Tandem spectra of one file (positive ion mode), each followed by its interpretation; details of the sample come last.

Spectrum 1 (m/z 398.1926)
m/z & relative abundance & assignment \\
283.1201 & 100 &  \\
268.0966 & 70 & C16H14NO3+ (loss of C7H14O2) \\
352.1903 & 41 & C22H26NO3+ (loss of CH2O2) \\
284.1244 & 20 &  \\
353.1957 & 9 &  \\
269.0996 & 9 &  \\
296.1275 & 9 & C18H18NO3+ (loss of C5H10O2) \\
211.1119 & 8 & C15H15O+ (loss of C8H13NO4) \\
209.0590 & 7 & C14H9O2+ (loss of C9H19NO3) \\
239.1068 & 6 & C16H15O2+ (loss of C7H13NO3) \\
310.1440 & 5 & C19H20NO3+ (loss of C4H8O2) \\
267.1002 & 3 &  \\
308.1275 & 3 &  \\
Call: C23H28NO5+; most likely C23H27NO5 as [M+H]+. No structure assigned. RT = 10.9 min

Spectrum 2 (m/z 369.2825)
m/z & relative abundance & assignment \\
369.2866 & 100 & precursor \\
116.0696 & 48 & C5H10NO2+ \\
175.1189 & 36 & C6H15N4O2+ (loss of C13H22O) \\
158.0924 & 35 & C6H12N3O2+ \\
310.2393 & 17 & C18H32NO3+ (loss of CH5N3) \\
112.0858 & 17 & C5H10N3+ \\
121.1000 & 11 & C9H13+ \\
130.0964 & 10 & C5H12N3O+ \\
115.0850 & 10 & C5H11N2O+ \\
95.0839 & 9 & C7H11+ \\
114.1012 & 7 & C5H12N3+ \\
352.2625 & 7 &  \\
107.0835 & 6 & C8H11+ \\
159.0919 & 5 & C10H11N2+ \\
326.0931 & 4 &  \\
185.1659 & 4 & C10H21N2O+ (loss of C9H16N2O2) \\
109.0991 & 4 & C8H13+ \\
266.2459 & 4 & C17H32NO+ (loss of C2H5N3O2) \\
Call: C19H37N4O3+; most likely C19H36N4O3 as [M+H]+. No structure assigned. Likely class: Carboxylic acids and derivatives. RT = 7.9 min

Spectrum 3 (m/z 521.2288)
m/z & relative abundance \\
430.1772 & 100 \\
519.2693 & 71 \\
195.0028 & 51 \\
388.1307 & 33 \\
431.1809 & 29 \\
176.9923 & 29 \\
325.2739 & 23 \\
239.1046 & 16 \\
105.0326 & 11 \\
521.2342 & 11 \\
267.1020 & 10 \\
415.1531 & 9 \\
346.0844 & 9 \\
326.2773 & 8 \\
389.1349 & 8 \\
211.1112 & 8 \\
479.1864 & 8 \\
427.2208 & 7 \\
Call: Unknown. RT = 11.1 min

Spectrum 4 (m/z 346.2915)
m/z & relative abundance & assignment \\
282.2787 & 100 & C18H36NO+ (loss of CH2O2 + H2O) \\
104.0327 & 28 & C3H6NO3+ \\
300.2880 & 27 & C18H38NO2+ (loss of CH2O2) \\
328.2845 & 16 & C19H38NO3+ (loss of H2O) \\
95.0847 & 14 & C7H11+ \\
283.2815 & 14 &  \\
264.2657 & 13 & C18H34N+ (loss of CH6O4) \\
270.2791 & 12 & C17H36NO+ (loss of C2H4O3) \\
310.2754 & 7 & C19H36NO2+ (loss of 2 H2O) \\
252.2687 & 7 & C17H34N+ (loss of C2H6O4) \\
97.1009 & 5 & C7H13+ \\
254.2816 & 5 & C17H36N+ (loss of C2H4O4) \\
100.0387 & 5 & C4H6NO2+ \\
265.2695 & 4 &  \\
253.2728 & 4 &  \\
284.2829 & 3 &  \\
111.0791 & 3 &  \\
212.9087 & 3 &  \\
Call: Ion C19H40NO4+; neutral C19H39NO4, RDBE 1; structure open. RT = 9.9 min

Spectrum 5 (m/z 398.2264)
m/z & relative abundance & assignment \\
257.2107 & 100 & C15H29O3+ (loss of C2H8NO4P) \\
258.2141 & 15 &  \\
226.2160 & 13 & C14H28NO+ (loss of C3H9O6P) \\
183.1740 & 8 & C12H23O+ \\
155.0099 & 7 & C3H8O5P+ \\
109.0995 & 7 & C8H13+ \\
95.0834 & 7 & C7H11+ \\
216.0622 & 5 &  \\
337.1771 & 5 & C15H30O6P+ (loss of C2H7NO) \\
98.9820 & 3 &  \\
Call: LPE 12:0, C17H36NO7P, [M+H]+; lysophosphatidylethanolamine by its class-specific fragments. RT = 8.5 min

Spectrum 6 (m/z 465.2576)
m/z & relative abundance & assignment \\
155.0099 & 100 & C3H8O5P+ \\
311.2583 & 70 & C19H35O3+ (loss of C3H7O5P) \\
312.2617 & 22 &  \\
95.0845 & 22 & C7H11+ \\
98.9826 & 17 & H4O4P+ \\
97.1004 & 17 & C7H13+ \\
121.1011 & 12 & C9H13+ \\
109.1009 & 8 & C8H13+ \\
149.1338 & 8 &  \\
237.2193 & 7 & C16H29O+ \\
135.1168 & 7 & C10H15+ \\
111.1163 & 7 & C8H15+ \\
123.1167 & 6 & C9H15+ \\
325.2725 & 6 & C20H37O3+ (loss of C2H5O5P) \\
299.2577 & 6 & C18H35O3+ (loss of C4H7O5P) \\
326.2777 & 6 &  \\
125.1295 & 5 &  \\
125.0932 & 5 &  \\
Call: Ion formula C22H42O8P+; adduct and structure open. Likely class: Glycerophospholipids. RT = 10.5 min

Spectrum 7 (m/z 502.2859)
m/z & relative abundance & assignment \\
459.2473 & 100 & C21H41NaO7P+ (loss of C2H5N) \\
502.2898 & 38 & precursor \\
460.2530 & 28 &  \\
339.2894 & 27 & C21H39O3+ (loss of C2H7NNaO4P) \\
120.9647 & 16 &  \\
441.2375 & 14 & C21H39NaO6P+ (loss of C2H7NO) \\
195.0023 & 9 &  \\
340.2951 & 6 &  \\
145.9972 & 5 & C2H6NNaO3P+ \\
164.0089 & 5 &  \\
379.2835 & 5 &  \\
361.2717 & 4 &  \\
176.9896 & 3 &  \\
461.2552 & 3 &  \\
Call: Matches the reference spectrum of LPE 18:1: C23H46NO7P, ion [M+Na]+. RT = 10.9 min

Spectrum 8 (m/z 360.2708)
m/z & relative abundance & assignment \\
296.2572 & 100 & C18H34NO2+ (loss of CH2O2 + H2O) \\
278.2472 & 67 & C18H32NO+ (loss of CH6O4) \\
314.2667 & 36 & C18H36NO3+ (loss of CH2O2) \\
104.0335 & 36 & C3H6NO3+ \\
342.2633 & 35 & C19H36NO4+ (loss of H2O) \\
266.2487 & 25 & C17H32NO+ (loss of C2H6O4) \\
113.0943 & 22 & C7H13O+ \\
360.2734 & 21 & precursor \\
133.1000 & 21 & C10H13+ \\
95.0845 & 19 & C7H11+ \\
220.0891 & 16 &  \\
280.2615 & 15 & C18H34NO+ (loss of CH4O4) \\
315.2681 & 13 &  \\
279.2505 & 12 &  \\
96.0786 & 12 & C6H10N+ \\
297.2609 & 12 &  \\
284.2599 & 11 & C17H34NO2+ (loss of C2H4O3) \\
147.1152 & 10 & C11H15+ \\
Call: C19H38NO5+; most likely C19H37NO5 as [M+H]+. No structure assigned. RT = 7.8 min.
Structure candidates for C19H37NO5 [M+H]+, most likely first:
  2-amino-3-hydroxy-2-(hydroxymethyl)-12-oxooctadecanoic acid, CCCCCCC(=O)CCCCCCCCC(O)C(N)(CO)C(=O)O: 0.25
  not listed: 0.75

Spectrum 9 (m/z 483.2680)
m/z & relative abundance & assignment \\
311.2580 & 100 & C19H35O3+ (loss of C3H9O6P) \\
312.2617 & 18 &  \\
155.0096 & 13 & C3H8O5P+ \\
98.9828 & 10 & H4O4P+ \\
173.0210 & 6 &  \\
97.0999 & 5 & C7H13+ \\
95.0843 & 5 & C7H11+ \\
121.1001 & 4 & C9H13+ \\
237.2202 & 4 & C16H29O+ \\
135.1160 & 4 &  \\
247.0587 & 3 &  \\
Call: C22H44O9P+; most likely C22H43O9P as [M+H]+. No structure assigned. Likely class: Glycerophospholipids. RT = 10.5 min

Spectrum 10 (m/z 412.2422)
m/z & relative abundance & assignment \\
271.2268 & 100 & C16H31O3+ (loss of C2H8NO4P) \\
272.2302 & 16 &  \\
240.2321 & 11 & C15H30NO+ (loss of C3H9O6P) \\
119.0849 & 8 & C9H11+ \\
155.0103 & 6 &  \\
95.0842 & 4 & C7H11+ \\
97.0999 & 4 &  \\
109.0993 & 4 &  \\
216.0642 & 3 &  \\
Call: Lipid: LPE 13:0 (C18H38NO7P, [M+H]+). RT = 8.9 min

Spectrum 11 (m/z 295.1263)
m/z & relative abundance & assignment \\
120.0800 & 100 &  \\
190.0861 & 88 & C11H12NO2+ (loss of C3H7NO3) \\
205.1093 & 49 &  \\
281.1402 & 41 &  \\
266.1163 & 38 &  \\
237.0902 & 33 &  \\
166.0863 & 32 & C9H12NO2+ (loss of C5H7NO3) \\
280.1340 & 31 &  \\
191.0917 & 25 &  \\
162.0554 & 24 & C9H8NO2+ (loss of C5H11NO3) \\
121.0828 & 21 &  \\
236.0826 & 20 &  \\
103.0529 & 16 & C8H7+ (loss of C6H12N2O5) \\
135.0445 & 16 & C8H7O2+ (loss of C6H12N2O3) \\
267.1223 & 15 &  \\
219.0795 & 14 &  \\
209.0958 & 14 &  \\
238.0833 & 12 &  \\
Call: C14H19N2O5+; most likely C14H18N2O5 as [M+H]+. No structure assigned. Likely class: Carboxylic acids and derivatives. RT = 8.8 min

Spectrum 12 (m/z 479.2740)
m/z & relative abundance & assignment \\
325.2737 & 100 & C20H37O3+ (loss of C3H7O5P) \\
155.0091 & 94 & C3H8O5P+ \\
98.9837 & 26 & H4O4P+ \\
326.2778 & 23 &  \\
95.0833 & 21 & C7H11+ \\
135.1146 & 21 & C10H15+ \\
251.2377 & 14 & C17H31O+ \\
229.0439 & 14 & C6H14O7P+ \\
123.1153 & 14 & C9H15+ \\
97.0988 & 12 & C7H13+ \\
339.2837 & 12 & C21H39O3+ (loss of C2H5O5P) \\
109.0993 & 11 & C8H13+ \\
121.1009 & 10 & C9H13+ \\
137.0012 & 10 &  \\
327.2803 & 9 &  \\
339.3196 & 9 &  \\
139.1103 & 9 & C9H15O+ \\
97.0624 & 9 & C6H9O+ \\
Call: Ion formula C23H44O8P+; adduct and structure open. Likely class: Glycerophospholipids. RT = 11.1 min

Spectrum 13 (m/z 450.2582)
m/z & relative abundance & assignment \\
309.2396 & 100 & C19H33O3+ (loss of C2H8NO4P) \\
120.0786 & 28 &  \\
217.1955 & 25 & C16H25+ \\
131.0482 & 19 & C9H7O+ \\
167.0797 & 19 &  \\
116.0693 & 19 & C5H10NO2+ \\
371.1193 & 18 &  \\
252.9941 & 17 &  \\
267.1366 & 16 & C11H24O5P+ (loss of C10H17NO2) \\
246.0843 & 15 &  \\
292.1530 & 14 &  \\
278.0266 & 13 &  \\
243.0499 & 13 &  \\
373.1060 & 13 &  \\
381.6789 & 13 &  \\
148.0855 & 13 &  \\
211.1446 & 13 &  \\
215.0395 & 13 &  \\
Call: Fragments are those of a lysophosphatidylethanolamine. Mass fits LPE 16:2, C21H40NO7P, as [M+H]+. RT = 7.9 min

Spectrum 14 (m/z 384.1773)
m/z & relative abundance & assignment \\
283.1201 & 100 &  \\
338.1749 & 48 & C21H24NO3+ (loss of CH2O2) \\
268.0967 & 48 & C16H14NO3+ (loss of C6H12O2) \\
284.1235 & 17 &  \\
269.1006 & 14 &  \\
296.1269 & 13 & C18H18NO3+ (loss of C4H8O2) \\
339.1787 & 9 &  \\
211.1124 & 6 & C15H15O+ (loss of C7H11NO4) \\
239.1068 & 6 & C16H15O2+ (loss of C6H11NO3) \\
267.1010 & 6 & C17H15O3+ (loss of C5H11NO2) \\
181.0640 & 6 & C13H9O+ \\
297.1328 & 5 &  \\
241.0732 & 4 &  \\
262.1410 & 4 & C15H20NO3+ (loss of C7H6O2) \\
340.1908 & 4 &  \\
295.1200 & 4 &  \\
209.0596 & 4 &  \\
384.1809 & 4 & precursor \\
Call: C22H26NO5+; most likely C22H25NO5 as [M+H]+. No structure assigned. RT = 10.5 min

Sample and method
Species: Photorhabdus or Xenorhabdus
MS platform: impact
Preparation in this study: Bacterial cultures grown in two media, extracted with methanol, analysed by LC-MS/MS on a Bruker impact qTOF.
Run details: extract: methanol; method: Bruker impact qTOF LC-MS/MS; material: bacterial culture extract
Study: PhotoXeno Thai screen
Accession: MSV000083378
